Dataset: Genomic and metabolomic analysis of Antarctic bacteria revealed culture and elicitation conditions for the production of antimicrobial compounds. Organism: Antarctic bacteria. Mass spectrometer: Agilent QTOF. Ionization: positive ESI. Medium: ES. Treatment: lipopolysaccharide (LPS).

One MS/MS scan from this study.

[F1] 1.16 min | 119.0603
50.0148 (1000)
51.0232 (877) = C4H3+ (loss of C3H4N2)
52.0261 (83)
55.9336 (138)
56.0499 (100)
62.0144 (73)
67.0420 (63)
67.9227 (73)
77.0391 (57) = C6H5+ (loss of CH2N2)
C7H7N2+; most likely C7H6N2 as [M+H]+. No structure assigned.
